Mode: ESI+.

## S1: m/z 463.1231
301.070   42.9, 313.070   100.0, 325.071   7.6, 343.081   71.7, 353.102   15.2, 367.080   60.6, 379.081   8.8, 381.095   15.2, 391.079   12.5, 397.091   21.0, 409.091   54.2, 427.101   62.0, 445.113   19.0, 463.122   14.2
Ion formula C22H23O11+; adduct and structure open. Retention 325 s.
Assigned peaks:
- 463.122 precursor
- 445.113 C22H21O10+ (loss of H2O)
- 427.101 C22H19O9+ (loss of 2 H2O)
- 409.091 C22H17O8+ (loss of 3 H2O)
- 397.091 C21H17O8+ (loss of CH6O3)
- 379.081 C21H15O7+ (loss of CH8O4)
- 367.080 C20H15O7+ (loss of C2H8O4)
- 353.102 C20H17O6+
- 343.081 C18H15O7+
- 325.071 C18H13O6+
- 313.070 C17H13O6+
- 301.070 C16H13O6+

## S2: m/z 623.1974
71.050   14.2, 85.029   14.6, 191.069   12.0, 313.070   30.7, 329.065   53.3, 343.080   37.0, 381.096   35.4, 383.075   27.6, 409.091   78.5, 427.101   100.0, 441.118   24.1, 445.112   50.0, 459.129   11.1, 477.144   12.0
Ion C29H35O15+, likely [M+H]+ of C29H34O15; structure open. Class: Flavonoids. Retention 325 s.
Assigned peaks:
- 459.129 C23H23O10+
- 445.112 C22H21O10+
- 441.118 C23H21O9+
- 427.101 C22H19O9+
- 383.075 C20H15O8+
- 381.096 C21H17O7+
- 343.080 C18H15O7+
- 329.065 C17H13O7+
- 313.070 C17H13O6+
- 191.069 C11H11O3+
- 85.029 C4H5O2+
- 71.050 C4H7O+

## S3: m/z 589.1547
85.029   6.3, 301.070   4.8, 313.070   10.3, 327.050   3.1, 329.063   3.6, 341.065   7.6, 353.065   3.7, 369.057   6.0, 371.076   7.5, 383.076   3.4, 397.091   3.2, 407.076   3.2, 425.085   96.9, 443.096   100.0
Ion C28H29O14+, likely [M+H]+ of C28H28O14; structure open. Class: Flavonoids. Retention 325 s.
Assigned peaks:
- 443.096 C22H19O10+
- 425.085 C22H17O9+
- 371.076 C19H15O8+
- 341.065 C18H13O7+
- 313.070 C17H13O6+
- 301.070 C16H13O6+
- 85.029 C4H5O2+

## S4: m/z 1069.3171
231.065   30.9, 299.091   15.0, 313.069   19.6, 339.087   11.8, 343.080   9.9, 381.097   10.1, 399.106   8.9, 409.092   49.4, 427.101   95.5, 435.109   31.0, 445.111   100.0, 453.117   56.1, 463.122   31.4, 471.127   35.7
No annotation. Retention 326 s.

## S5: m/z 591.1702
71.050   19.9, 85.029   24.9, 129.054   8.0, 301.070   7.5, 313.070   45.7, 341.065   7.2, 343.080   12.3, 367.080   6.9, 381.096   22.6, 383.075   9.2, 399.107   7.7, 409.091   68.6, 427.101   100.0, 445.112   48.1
Level 3: related to the [M+H]+ ion of a known compound, CC1OC(c2c(O)cc3oc(-c4ccc(O)cc4)cc(=O)c3c2O)C(OC2OC(C)C(O)C(O)C2O)C(O)C1=O, with +CH2O (+30.0106 Da). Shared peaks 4, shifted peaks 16. So [M+H]+ of C28H30O14. Treat the relationship as a lead only. Retention 326 s.
Assigned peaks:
- 445.112 C22H21O10+
- 427.101 C22H19O9+
- 409.091 C22H17O8+
- 399.107 C21H19O8+
- 383.075 C20H15O8+
- 381.096 C21H17O7+
- 343.080 C18H15O7+
- 341.065 C18H13O7+
- 313.070 C17H13O6+
- 301.070 C16H13O6+
- 129.054 C6H9O3+
- 85.029 C4H5O2+
- 71.050 C4H7O+

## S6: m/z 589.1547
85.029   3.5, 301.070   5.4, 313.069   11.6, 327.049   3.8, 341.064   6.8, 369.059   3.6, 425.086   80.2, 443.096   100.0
Ion C28H29O14+, likely [M+H]+ of C28H28O14; structure open. Retention 327 s.
Assigned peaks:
- 443.096 C22H19O10+
- 425.086 C22H17O9+
- 341.064 C18H13O7+
- 313.069 C17H13O6+
- 301.070 C16H13O6+

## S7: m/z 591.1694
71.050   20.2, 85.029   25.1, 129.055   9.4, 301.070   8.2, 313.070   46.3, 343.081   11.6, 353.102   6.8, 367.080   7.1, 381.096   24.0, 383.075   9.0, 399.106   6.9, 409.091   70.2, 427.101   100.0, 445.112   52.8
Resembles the [M+H]+ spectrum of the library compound (CC1OC(c2c(O)cc3oc(-c4ccc(O)cc4)cc(=O)c3c2O)C(OC2OC(C)C(O)C(O)C2O)C(O)C1=O, m/z 561.1603); the precursor differs by +CH2O. 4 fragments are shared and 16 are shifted. So [M+H]+ of C28H30O14. The link is tentative. Retention 327 s.
Assigned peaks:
- 445.112 C22H21O10+
- 427.101 C22H19O9+
- 409.091 C22H17O8+
- 399.106 C21H19O8+
- 383.075 C20H15O8+
- 381.096 C21H17O7+
- 353.102 C20H17O6+
- 343.081 C18H15O7+
- 313.070 C17H13O6+
- 301.070 C16H13O6+
- 129.055 C6H9O3+
- 85.029 C4H5O2+
- 71.050 C4H7O+

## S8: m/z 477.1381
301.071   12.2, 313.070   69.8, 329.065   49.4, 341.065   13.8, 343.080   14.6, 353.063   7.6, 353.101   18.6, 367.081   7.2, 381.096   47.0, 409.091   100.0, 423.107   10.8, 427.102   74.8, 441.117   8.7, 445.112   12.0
Ion C23H25O11+, likely [M+H]+ of C23H24O11; structure open. Retention 327 s.
Assigned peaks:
- 445.112 C22H21O10+ (loss of CH4O)
- 441.117 C23H21O9+ (loss of 2 H2O)
- 427.102 C22H19O9+ (loss of CH6O2)
- 423.107 C23H19O8+ (loss of 3 H2O)
- 409.091 C22H17O8+ (loss of CH8O3)
- 381.096 C21H17O7+ (loss of C2H8O4)
- 367.081 C20H15O7+
- 353.101 C20H17O6+
- 343.080 C18H15O7+
- 341.065 C18H13O7+
- 329.065 C17H13O7+
- 313.070 C17H13O6+
- 301.071 C16H13O6+

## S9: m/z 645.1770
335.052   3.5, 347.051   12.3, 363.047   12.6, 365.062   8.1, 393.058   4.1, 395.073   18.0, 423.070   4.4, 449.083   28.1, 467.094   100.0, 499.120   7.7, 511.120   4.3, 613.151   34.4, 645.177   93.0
Ion C29H34NaO15+, likely [M+Na]+ of C29H34O15; structure open. Retention 328 s.
Assigned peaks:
- 645.177 precursor
- 613.151 C28H30NaO14+ (loss of CH4O)
- 511.120 C24H24NaO11+
- 499.120 C23H24NaO11+
- 467.094 C22H20NaO10+
- 449.083 C22H18NaO9+
- 423.070 C20H16NaO9+
- 395.073 C19H16NaO8+
- 393.058 C19H14NaO8+
- 365.062 C18H14NaO7+
- 363.047 C18H12NaO7+

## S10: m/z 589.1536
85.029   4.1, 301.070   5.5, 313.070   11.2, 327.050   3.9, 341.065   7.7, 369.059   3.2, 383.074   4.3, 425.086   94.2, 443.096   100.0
Ion C28H29O14+, likely [M+H]+ of C28H28O14; structure open. Retention 328 s.
Assigned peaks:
- 443.096 C22H19O10+
- 425.086 C22H17O9+
- 341.065 C18H13O7+
- 313.070 C17H13O6+
- 301.070 C16H13O6+
- 85.029 C4H5O2+

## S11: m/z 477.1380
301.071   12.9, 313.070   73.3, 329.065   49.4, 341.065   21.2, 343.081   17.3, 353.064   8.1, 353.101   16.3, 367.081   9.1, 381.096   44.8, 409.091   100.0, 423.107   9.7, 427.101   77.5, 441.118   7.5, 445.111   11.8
Ion C23H25O11+, likely [M+H]+ of C23H24O11; structure open. Retention 328 s.
Assigned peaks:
- 445.111 C22H21O10+ (loss of CH4O)
- 441.118 C23H21O9+ (loss of 2 H2O)
- 427.101 C22H19O9+ (loss of CH6O2)
- 423.107 C23H19O8+ (loss of 3 H2O)
- 409.091 C22H17O8+ (loss of CH8O3)
- 381.096 C21H17O7+ (loss of C2H8O4)
- 367.081 C20H15O7+
- 353.101 C20H17O6+
- 343.081 C18H15O7+
- 341.065 C18H13O7+
- 329.065 C17H13O7+
- 313.070 C17H13O6+
- 301.071 C16H13O6+

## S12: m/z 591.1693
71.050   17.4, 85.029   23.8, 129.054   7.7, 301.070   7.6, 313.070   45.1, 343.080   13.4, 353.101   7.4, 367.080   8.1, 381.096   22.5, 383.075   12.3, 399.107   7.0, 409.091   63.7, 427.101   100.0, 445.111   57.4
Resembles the [M+H]+ spectrum of a known compound (CC1OC(c2c(O)cc3oc(-c4ccc(O)cc4)cc(=O)c3c2O)C(OC2OC(C)C(O)C(O)C2O)C(O)C1=O, m/z 561.1603); the precursor differs by +CH2O. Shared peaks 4, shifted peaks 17. Ion C28H31O14+, neutral C28H30O14. Treat the relationship as a lead only. Retention 329 s.
Assigned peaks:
- 445.111 C22H21O10+
- 427.101 C22H19O9+
- 409.091 C22H17O8+
- 399.107 C21H19O8+
- 383.075 C20H15O8+
- 381.096 C21H17O7+
- 353.101 C20H17O6+
- 343.080 C18H15O7+
- 313.070 C17H13O6+
- 301.070 C16H13O6+
- 129.054 C6H9O3+
- 85.029 C4H5O2+
- 71.050 C4H7O+

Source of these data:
Species: Senna alexandrina
Instrument: Orbitrap Fusion
Material: flower
Setting: botanical garden, adult live plants
Study: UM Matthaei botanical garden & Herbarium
Keywords: Plant peptides
Accession: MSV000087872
